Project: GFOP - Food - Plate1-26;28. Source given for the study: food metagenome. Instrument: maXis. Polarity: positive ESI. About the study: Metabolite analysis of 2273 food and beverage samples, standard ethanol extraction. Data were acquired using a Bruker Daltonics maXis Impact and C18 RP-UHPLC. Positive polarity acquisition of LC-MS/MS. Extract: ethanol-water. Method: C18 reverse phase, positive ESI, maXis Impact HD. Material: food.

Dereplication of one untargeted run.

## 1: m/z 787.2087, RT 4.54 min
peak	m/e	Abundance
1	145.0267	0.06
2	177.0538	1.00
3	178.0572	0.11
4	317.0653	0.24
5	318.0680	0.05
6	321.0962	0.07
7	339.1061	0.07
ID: The ion is C37H39O19+. Class: Flavonoids.
Peak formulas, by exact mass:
145.0267: C9H5O2+
177.0538: C10H9O3+
317.0653: C16H13O7+
321.0962: C16H17O7+
339.1061: C16H19O8+

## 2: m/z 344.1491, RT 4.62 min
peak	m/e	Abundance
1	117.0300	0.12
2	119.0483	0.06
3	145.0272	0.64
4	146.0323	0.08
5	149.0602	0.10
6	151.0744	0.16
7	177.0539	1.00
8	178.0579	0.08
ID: Level 2: n-feruloyl-3-methoxytyramine | C19H21NO5 | [M+H]+ | COc1cc(C=CC(O)=NCCc2ccc(O)c(OC)c2)ccc1O.
Peak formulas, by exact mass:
119.0483: C8H7O+
145.0272: C9H5O2+ (loss of C10H17NO3)
151.0744: C9H11O2+ (loss of C10H11NO3)
177.0539: C10H9O3+ (loss of C9H13NO2)

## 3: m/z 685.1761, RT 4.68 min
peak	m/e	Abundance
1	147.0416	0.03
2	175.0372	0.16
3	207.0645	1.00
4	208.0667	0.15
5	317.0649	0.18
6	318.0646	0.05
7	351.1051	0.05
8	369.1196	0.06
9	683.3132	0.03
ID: Likely formula C33H32O16 ([M+H]+, ion C33H33O16+). Class: Flavonoids.
Structure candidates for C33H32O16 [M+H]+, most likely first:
COc1cc(-c2oc3cc(O)cc(O)c3c(=O)c2OC2OC(COC(=O)C=Cc3cc(OC)c(O)c(OC)c3)C(O)C(O)C2O)ccc1O (in silico), p=0.16
none of these, p=0.84
Peak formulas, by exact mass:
175.0372: C10H7O3+
207.0645: C11H11O4+
317.0649: C16H13O7+
351.1051: C17H19O8+

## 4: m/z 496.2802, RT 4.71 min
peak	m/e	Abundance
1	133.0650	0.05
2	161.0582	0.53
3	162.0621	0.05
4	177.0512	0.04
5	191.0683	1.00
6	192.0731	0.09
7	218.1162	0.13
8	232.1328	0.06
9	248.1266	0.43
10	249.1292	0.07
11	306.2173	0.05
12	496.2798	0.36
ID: Likely formula C28H37N3O5 ([M+H]+, ion C28H38N3O5+).
Peak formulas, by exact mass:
133.0650: C9H9O+
161.0582: C10H9O2+
191.0683: C11H11O3+
218.1162: C13H16NO2+
232.1328: C14H18NO2+
248.1266: C14H18NO3+
496.2798: C28H38N3O5+ precursor

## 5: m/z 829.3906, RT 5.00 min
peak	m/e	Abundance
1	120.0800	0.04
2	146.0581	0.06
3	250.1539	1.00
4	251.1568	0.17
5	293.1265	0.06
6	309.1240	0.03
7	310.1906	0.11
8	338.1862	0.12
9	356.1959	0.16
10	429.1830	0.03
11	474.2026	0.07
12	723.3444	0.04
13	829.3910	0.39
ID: No annotation.

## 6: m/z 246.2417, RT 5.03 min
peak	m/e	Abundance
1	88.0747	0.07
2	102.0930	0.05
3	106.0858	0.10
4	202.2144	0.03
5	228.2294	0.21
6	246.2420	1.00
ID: The ion is C14H32NO2+.
Peak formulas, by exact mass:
202.2144: C12H28NO+ (loss of C2H4O)
228.2294: C14H30NO+ (loss of H2O)
246.2420: C14H32NO2+ precursor

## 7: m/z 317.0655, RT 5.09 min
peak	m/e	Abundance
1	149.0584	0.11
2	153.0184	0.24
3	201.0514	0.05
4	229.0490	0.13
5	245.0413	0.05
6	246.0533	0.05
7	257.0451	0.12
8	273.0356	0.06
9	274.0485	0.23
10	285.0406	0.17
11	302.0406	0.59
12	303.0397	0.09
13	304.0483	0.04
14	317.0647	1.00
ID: The ion is C16H13O7+. Class: Flavonoids.
Peak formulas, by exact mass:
149.0584: C9H9O2+ (loss of C7H4O5)
153.0184: C7H5O4+ (loss of C9H8O3)
201.0514: C12H9O3+ (loss of C4H4O4)
229.0490: C13H9O4+ (loss of C3H4O3)
245.0413: C13H9O5+ (loss of C3H4O2)
273.0356: C14H9O6+ (loss of C2H4O)
317.0647: C16H13O7+ precursor

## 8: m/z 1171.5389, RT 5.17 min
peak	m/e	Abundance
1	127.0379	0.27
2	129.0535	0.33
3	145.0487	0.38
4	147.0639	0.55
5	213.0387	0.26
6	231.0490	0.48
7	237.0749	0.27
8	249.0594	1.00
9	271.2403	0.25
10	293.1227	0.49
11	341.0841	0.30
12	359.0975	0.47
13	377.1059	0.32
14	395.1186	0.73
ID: The ion is C53H87O28+.
Peak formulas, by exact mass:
127.0379: C6H7O3+
129.0535: C6H9O3+
145.0487: C6H9O4+
147.0639: C6H11O4+
213.0387: C9H9O6+
231.0490: C9H11O7+
237.0749: C12H13O5+
249.0594: C9H13O8+
271.2403: C20H31+
293.1227: C12H21O8+
341.0841: C15H17O9+
359.0975: C15H19O10+
377.1059: C15H21O11+
395.1186: C15H23O12+

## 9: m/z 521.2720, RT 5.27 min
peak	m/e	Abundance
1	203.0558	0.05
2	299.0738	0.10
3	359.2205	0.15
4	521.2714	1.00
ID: Likely formula C26H42O9 ([M+Na]+, ion C26H42NaO9+).
Peak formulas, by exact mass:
359.2205: C22H31O4+ (loss of C4H11NaO5)
521.2714: C26H42NaO9+ precursor

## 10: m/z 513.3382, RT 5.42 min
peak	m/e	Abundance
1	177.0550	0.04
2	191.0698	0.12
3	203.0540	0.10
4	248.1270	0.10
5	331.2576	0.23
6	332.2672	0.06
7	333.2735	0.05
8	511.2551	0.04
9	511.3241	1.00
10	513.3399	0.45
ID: No confident match or formula.

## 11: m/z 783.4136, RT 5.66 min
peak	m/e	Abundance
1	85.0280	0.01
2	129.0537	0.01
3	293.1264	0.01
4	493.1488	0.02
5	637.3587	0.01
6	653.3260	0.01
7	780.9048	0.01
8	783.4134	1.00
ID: Likely formula C38H64O15 ([M+Na]+, ion C38H64NaO15+). Class: Prenol lipids. Another ion of the same compound would help confirm this.
Peak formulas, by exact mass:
85.0280: C4H5O2+
129.0537: C6H9O3+
637.3587: C34H53O11+ (loss of C4H11NaO4)
783.4134: C38H64NaO15+ precursor

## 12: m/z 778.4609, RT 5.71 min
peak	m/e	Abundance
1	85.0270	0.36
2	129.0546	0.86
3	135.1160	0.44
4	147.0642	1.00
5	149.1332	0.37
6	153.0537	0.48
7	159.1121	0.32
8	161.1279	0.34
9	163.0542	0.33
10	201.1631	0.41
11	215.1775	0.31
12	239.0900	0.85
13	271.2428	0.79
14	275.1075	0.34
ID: The ion is C38H68NO15+. Class: Prenol lipids.
Peak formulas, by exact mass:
85.0270: C4H5O2+
129.0546: C6H9O3+
135.1160: C10H15+
147.0642: C6H11O4+
153.0537: C8H9O3+
163.0542: C13H7+
201.1631: C15H21+
215.1775: C16H23+
239.0900: C12H15O5+
